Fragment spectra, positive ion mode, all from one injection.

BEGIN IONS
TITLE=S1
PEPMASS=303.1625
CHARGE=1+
79.055 201 C6H7+
81.034 76 C5H5O+
81.071 159 C6H9+
83.050 89 C5H7O+
83.086 202 C6H11+
97.102 819 C7H13+
99.045 999 C5H7O2+
105.070 48 C8H9+ (C7H18O4S lost)
107.086 339 C8H11+ (C7H16O4S lost)
117.055 62 C5H9O3+ (C10H18OS lost)
125.096 659 C8H13O+ (C7H14O3S lost)
133.101 42 C10H13+ (C5H14O4S lost)
143.107 58 C8H15O2+ (C7H12O2S lost)
157.101 41 C12H13+ (C3H14O4S lost)
173.097 42 C12H13O+ (C3H14O3S lost)
241.143 93
257.117 65
257.154 57
285.114 82
285.150 62
303.163 916 precursor
END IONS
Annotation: Best ion formula, uncertain: C15H27O4S+. Confidence 0.57. RT 371 s.

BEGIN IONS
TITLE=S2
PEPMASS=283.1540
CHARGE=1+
81.070 254 C6H9+
93.070 249 C7H9+ (C8H14O5 lost)
95.086 286 C7H11+ (C8H12O5 lost)
99.045 432 C5H7O2+ (C10H16O3 lost)
105.070 209 C8H9+ (C7H14O5 lost)
107.086 300 C8H11+ (C7H12O5 lost)
109.065 265 C7H9O+ (C8H14O4 lost)
119.086 352 C9H11+ (C6H12O5 lost)
121.101 290 C9H13+ (C6H10O5 lost)
123.081 251 C8H11O+ (C7H12O4 lost)
131.086 209 C10H11+ (C5H12O5 lost)
133.101 268 C10H13+ (C5H10O5 lost)
135.080 233 C9H11O+ (C6H12O4 lost)
137.096 236 C9H13O+ (C6H10O4 lost)
145.101 303 C11H13+ (C4H10O5 lost)
147.081 198 C10H11O+ (C5H12O4 lost)
149.096 290 C10H13O+ (C5H10O4 lost)
159.117 360 C12H15+ (C3H8O5 lost)
161.096 239 C11H13O+ (C4H10O4 lost)
163.075 214 C10H11O2+ (C5H12O3 lost)
163.112 245 C11H15O+ (C4H8O4 lost)
165.091 250 C10H13O2+ (C5H10O3 lost)
173.133 349 C13H17+ (C2H6O5 lost)
177.091 233 C11H13O2+ (C4H10O3 lost)
177.127 201 C12H17O+ (C3H6O4 lost)
183.102 235 C10H15O3+ (C5H8O2 lost)
187.112 294 C13H15O+ (C2H8O4 lost)
201.127 302 C14H17O+ (CH6O4 lost)
205.122 564 C13H17O2+ (C2H6O3 lost)
219.138 811 C14H19O2+ (CH2O2 + H2O lost)
223.132 480
229.123 269 C15H17O2+ (3 H2O lost)
237.148 301
247.133 851 C15H19O3+ (2 H2O lost)
265.144 999 C15H21O4+ (H2O lost)
283.155 236 precursor
END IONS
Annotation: The ion is C15H23O5+. Confidence 1.00. RT 369 s.

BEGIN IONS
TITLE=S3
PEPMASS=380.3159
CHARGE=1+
83.050 14 C5H7O+
87.045 158 C4H7O2+
93.071 14 C7H9+
99.045 20 C5H7O2+
105.055 34 C4H9O3+
107.086 21 C8H11+
119.086 15 C9H11+
145.102 16 C11H13+
155.071 107 C8H11O3+
157.102 17 C12H13+
171.118 15 C13H15+
173.081 63
173.096 13 C12H13O+
178.159 26 C12H20N+
191.091 48
253.123 15
259.117 38
271.170 16
280.228 18 C17H30NO2+ (C6H12O lost)
281.154 20
285.149 16
298.238 83 C17H32NO3+ (C6H10 lost)
299.129 21
299.164 32
303.159 14
317.139 27
317.176 37
327.123 14
327.159 30
345.133 41
345.171 65
362.170 14
362.306 85 C23H40NO2+ (H2O lost)
363.141 32
363.183 47
380.317 999 precursor
END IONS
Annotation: The ion is C23H42NO3+. Confidence 0.95. RT 381 s.

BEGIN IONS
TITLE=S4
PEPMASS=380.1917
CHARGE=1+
81.070 60 C6H9+
87.045 999 C4H7O2+
93.071 79 C7H9+
96.081 49
99.044 65 C5H7O2+
105.055 239 C4H9O3+
107.086 60 C8H11+
108.081 53
124.112 49
133.101 50 C10H13+
155.070 775 C8H11O3+
173.081 396 C8H13O4+
178.159 168 C12H20N+
191.091 299 C8H15O5+ (C8H15NO4 lost)
204.175 86 C14H22N+ (C2H8O9 lost)
239.143 51
243.138 50
257.117 50
259.117 277
277.128 103 C12H21O7+ (C4H9NO2 lost)
280.227 78
281.154 57
285.150 49
298.238 522
299.129 103
299.164 92
317.139 103
317.176 73
327.122 62
327.160 96
345.133 132
345.170 196
362.167 52
362.305 489
363.142 115
363.183 126
END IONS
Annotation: Likely formula C16H26O9 ([M+NH4]+, ion C16H30NO9+). Likely class: Carboxylic acids and derivatives. Confidence 1.00. RT 374 s.
Possible structures for C16H26O9 [M+NH4]+ (probability): CC(O)CC(=O)OC(C)CC(=O)OC(C)CC(=O)OC(C)CC(=O)O 0.50; other 0.50

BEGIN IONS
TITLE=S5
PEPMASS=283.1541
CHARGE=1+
81.070 70 C6H9+
93.070 72 C7H9+ (C8H14O5 lost)
95.050 63 C6H7O+ (C9H16O4 lost)
95.086 104 C7H11+ (C8H12O5 lost)
97.065 65 C6H9O+ (C9H14O4 lost)
99.045 61 C5H7O2+ (C10H16O3 lost)
105.070 65 C8H9+ (C7H14O5 lost)
107.086 151 C8H11+ (C7H12O5 lost)
109.065 70 C7H9O+ (C8H14O4 lost)
111.081 109 C7H11O+ (C8H12O4 lost)
113.060 84 C6H9O2+ (C9H14O3 lost)
119.086 68 C9H11+ (C6H12O5 lost)
121.101 73 C9H13+ (C6H10O5 lost)
123.081 93 C8H11O+ (C7H12O4 lost)
125.096 999 C8H13O+ (C7H10O4 lost)
133.102 70 C10H13+ (C5H10O5 lost)
135.080 62 C9H11O+ (C6H12O4 lost)
137.096 64 C9H13O+ (C6H10O4 lost)
139.075 139 C8H11O2+ (C7H12O3 lost)
145.101 96 C11H13+ (C4H10O5 lost)
149.096 80 C10H13O+ (C5H10O4 lost)
159.117 95 C12H15+ (C3H8O5 lost)
163.112 82 C11H15O+ (C4H8O4 lost)
173.133 66 C13H17+ (C2H6O5 lost)
177.127 87 C12H17O+ (C3H6O4 lost)
181.086 133 C10H13O3+ (C5H10O2 lost)
191.107 60 C12H15O2+ (C3H8O3 lost)
201.128 71 C14H17O+ (CH6O4 lost)
205.122 132 C13H17O2+ (C2H6O3 lost)
219.138 166 C14H19O2+ (CH2O2 + H2O lost)
223.132 155
237.148 84 C14H21O3+ (CH2O2 lost)
247.133 151 C15H19O3+ (2 H2O lost)
247.169 73
265.144 190 C15H21O4+ (H2O lost)
265.180 143
END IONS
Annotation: Likely formula C15H22O5 ([M+H]+, ion C15H23O5+). Confidence 0.77. RT 399 s.

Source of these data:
Source given for the study: environmental samples
MS platform: Q Exactive
Study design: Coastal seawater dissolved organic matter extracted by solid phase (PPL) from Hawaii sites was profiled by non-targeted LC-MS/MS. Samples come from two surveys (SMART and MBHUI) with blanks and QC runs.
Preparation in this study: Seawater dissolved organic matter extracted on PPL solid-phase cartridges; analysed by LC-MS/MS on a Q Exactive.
This injection: material: seawater dissolved organic matter (PPL extract); setting: coastal survey (SMART); extract: PPL solid phase extraction
Title: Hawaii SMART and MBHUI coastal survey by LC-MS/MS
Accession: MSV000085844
